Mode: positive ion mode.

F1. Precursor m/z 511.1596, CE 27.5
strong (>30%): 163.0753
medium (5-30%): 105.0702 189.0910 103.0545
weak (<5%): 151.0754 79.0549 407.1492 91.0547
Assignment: Ion formula probably C27H27O10+. Confidence 0.83.
Peak formulas, by exact mass: 103.0545 C8H7+ | 105.0702 C8H9+ | 151.0754 C9H11O2+ | 163.0753 C10H11O2+ | 189.0910 C12H13O2+

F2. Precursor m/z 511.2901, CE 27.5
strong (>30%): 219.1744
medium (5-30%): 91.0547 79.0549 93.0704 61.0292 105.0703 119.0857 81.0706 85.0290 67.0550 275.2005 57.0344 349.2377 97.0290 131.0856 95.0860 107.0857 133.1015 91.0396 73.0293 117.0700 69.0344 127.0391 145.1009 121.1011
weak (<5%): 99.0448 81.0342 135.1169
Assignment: Ion formula probably C27H43O9+. Confidence 0.78.
Peak formulas, by exact mass: 57.0344 C3H5O+ | 61.0292 C2H5O2+ | 67.0550 C5H7+ | 69.0344 C4H5O+ | 73.0293 C3H5O2+ | 79.0549 C6H7+ | 81.0342 C5H5O+ | 81.0706 C6H9+ | 85.0290 C4H5O2+ | 91.0396 C3H7O3+ | 91.0547 C7H7+ | 93.0704 C7H9+ | 95.0860 C7H11+ | 97.0290 C5H5O2+ | 99.0448 C5H7O2+ | 105.0703 C8H9+ | 107.0857 C8H11+ | 117.0700 C9H9+ | 119.0857 C9H11+ | 121.1011 C9H13+ | 127.0391 C6H7O3+ | 131.0856 C10H11+ | 133.1015 C10H13+ | 135.1169 C10H15+ | 145.1009 C11H13+ | 219.1744 C15H23O+ | 275.2005 C18H27O2+ | 349.2377 C21H33O4+ loss of C6H10O5

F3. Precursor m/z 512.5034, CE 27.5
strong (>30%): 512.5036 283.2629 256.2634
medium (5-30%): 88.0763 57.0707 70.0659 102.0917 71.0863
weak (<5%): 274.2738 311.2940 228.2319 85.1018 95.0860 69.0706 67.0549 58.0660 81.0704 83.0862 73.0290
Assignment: Composition C32H66NO3+; not identified further. Confidence 0.99.
Peak formulas, by exact mass: 57.0707 C4H9+ | 67.0549 C5H7+ | 69.0706 C5H9+ | 70.0659 C4H8N+ | 71.0863 C5H11+ | 85.1018 C6H13+ | 88.0763 C4H10NO+ | 95.0860 C7H11+ | 102.0917 C5H12NO+ | 228.2319 C14H30NO+ | 256.2634 C16H34NO+ | 274.2738 C16H36NO2+ | 283.2629 C18H35O2+ | 311.2940 C20H39O2+ | 512.5036 C32H66NO3+ (precursor)

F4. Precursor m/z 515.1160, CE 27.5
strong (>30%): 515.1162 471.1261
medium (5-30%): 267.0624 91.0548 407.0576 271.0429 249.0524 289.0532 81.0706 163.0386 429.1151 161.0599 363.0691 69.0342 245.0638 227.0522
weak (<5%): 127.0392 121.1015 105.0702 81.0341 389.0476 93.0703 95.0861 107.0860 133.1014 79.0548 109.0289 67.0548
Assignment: Likely formula C23H24O12 ([M+Na]+, ion C23H24NaO12+). Confidence 0.93.
Chance of each structure for C23H24O12 [M+Na]+: O=C(O)CC(=O)OCC1OC(Oc2cccc(O)c2C(=O)OCc2ccccc2)C(O)C(O)C1O (in silico) (0.16) | not listed (0.84)
Peak formulas, by exact mass: 67.0548 C5H7+ | 69.0342 C4H5O+ | 79.0548 C6H7+ | 81.0341 C5H5O+ | 81.0706 C6H9+ | 91.0548 C7H7+ | 93.0703 C7H9+ | 95.0861 C7H11+ | 105.0702 C8H9+ | 107.0860 C8H11+ | 109.0289 C6H5O2+ | 121.1015 C9H13+ | 127.0392 C6H7O3+ | 133.1014 C10H13+ | 161.0599 C10H9O2+ | 163.0386 C9H7O3+ | 227.0522 C8H12NaO6+ | 245.0638 C8H14NaO7+ | 249.0524 C14H10NaO3+ | 267.0624 C14H12NaO4+ | 271.0429 C9H12NaO8+ | 289.0532 C9H14NaO9+ | 363.0691 C15H16NaO9+ loss of C8H8O3 | 389.0476 C16H14NaO10+ loss of C7H10O2 | 429.1151 C20H22NaO9+ loss of C3H2O3 | 471.1261 C22H24NaO10+ loss of CO2 | 515.1162 C23H24NaO12+ (precursor)

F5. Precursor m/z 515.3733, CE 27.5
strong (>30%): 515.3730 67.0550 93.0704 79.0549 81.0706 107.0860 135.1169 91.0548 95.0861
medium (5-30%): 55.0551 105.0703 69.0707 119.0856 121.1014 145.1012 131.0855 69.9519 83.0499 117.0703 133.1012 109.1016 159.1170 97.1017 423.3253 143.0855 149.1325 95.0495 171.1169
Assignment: Composition C32H51O5+; not identified further. Confidence 0.99.
Peak formulas, by exact mass: 55.0551 C4H7+ | 67.0550 C5H7+ | 69.0707 C5H9+ | 79.0549 C6H7+ | 81.0706 C6H9+ | 83.0499 C5H7O+ | 91.0548 C7H7+ | 93.0704 C7H9+ | 95.0495 C6H7O+ | 95.0861 C7H11+ | 97.1017 C7H13+ | 105.0703 C8H9+ | 107.0860 C8H11+ | 109.1016 C8H13+ | 117.0703 C9H9+ | 119.0856 C9H11+ | 121.1014 C9H13+ | 131.0855 C10H11+ | 133.1012 C10H13+ | 135.1169 C10H15+ | 143.0855 C11H11+ | 145.1012 C11H13+ | 149.1325 C11H17+ | 159.1170 C12H15+ | 171.1169 C13H15+ | 423.3253 C29H43O2+ loss of C3H8O3 | 515.3730 C32H51O5+ (precursor)

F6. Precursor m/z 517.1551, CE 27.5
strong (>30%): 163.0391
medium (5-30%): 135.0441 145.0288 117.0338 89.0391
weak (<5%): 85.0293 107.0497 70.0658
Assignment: Composition C22H29O14+; not identified further. Confidence 1.00.
Peak formulas, by exact mass: 85.0293 C4H5O2+ | 89.0391 C7H5+ | 107.0497 C7H7O+ | 117.0338 C8H5O+ | 135.0441 C8H7O2+ | 145.0288 C9H5O2+ | 163.0391 C9H7O3+

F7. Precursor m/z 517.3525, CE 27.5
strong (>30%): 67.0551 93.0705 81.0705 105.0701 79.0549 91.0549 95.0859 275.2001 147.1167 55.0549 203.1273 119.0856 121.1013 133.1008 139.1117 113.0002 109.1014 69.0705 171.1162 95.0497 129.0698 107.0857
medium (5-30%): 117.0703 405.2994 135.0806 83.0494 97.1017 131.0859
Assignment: Composition C31H49O6+; not identified further. Confidence 0.93.
Peak formulas, by exact mass: 55.0549 C4H7+ | 67.0551 C5H7+ | 69.0705 C5H9+ | 79.0549 C6H7+ | 81.0705 C6H9+ | 83.0494 C5H7O+ | 91.0549 C7H7+ | 93.0705 C7H9+ | 95.0497 C6H7O+ | 95.0859 C7H11+ | 97.1017 C7H13+ | 105.0701 C8H9+ | 107.0857 C8H11+ | 109.1014 C8H13+ | 117.0703 C9H9+ | 119.0856 C9H11+ | 121.1013 C9H13+ | 129.0698 C10H9+ | 131.0859 C10H11+ | 133.1008 C10H13+ | 135.0806 C9H11O+ | 139.1117 C9H15O+ | 147.1167 C11H15+ | 171.1162 C13H15+ | 203.1273 C10H19O4+ | 275.2001 C18H27O2+ | 405.2994 C25H41O4+ loss of C6H8O2

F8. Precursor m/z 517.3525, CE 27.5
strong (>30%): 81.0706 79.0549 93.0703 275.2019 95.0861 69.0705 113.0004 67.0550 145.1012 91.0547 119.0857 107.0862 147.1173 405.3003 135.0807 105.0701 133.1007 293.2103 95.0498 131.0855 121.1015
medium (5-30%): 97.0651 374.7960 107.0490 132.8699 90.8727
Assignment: Composition C31H49O6+; not identified further. Confidence 0.93.
Peak formulas, by exact mass: 67.0550 C5H7+ | 69.0705 C5H9+ | 79.0549 C6H7+ | 81.0706 C6H9+ | 91.0547 C7H7+ | 93.0703 C7H9+ | 95.0498 C6H7O+ | 95.0861 C7H11+ | 97.0651 C6H9O+ | 105.0701 C8H9+ | 107.0490 C7H7O+ | 107.0862 C8H11+ | 119.0857 C9H11+ | 121.1015 C9H13+ | 131.0855 C10H11+ | 133.1007 C10H13+ | 135.0807 C9H11O+ | 145.1012 C11H13+ | 147.1173 C11H15+ | 275.2019 C18H27O2+ | 405.3003 C25H41O4+ loss of C6H8O2

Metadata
Organism listed for the study: Morus alba
Acquired on: Q Exactive
Data set: Reference metabolome of Morus alba, several tissues, redundant spectra removed
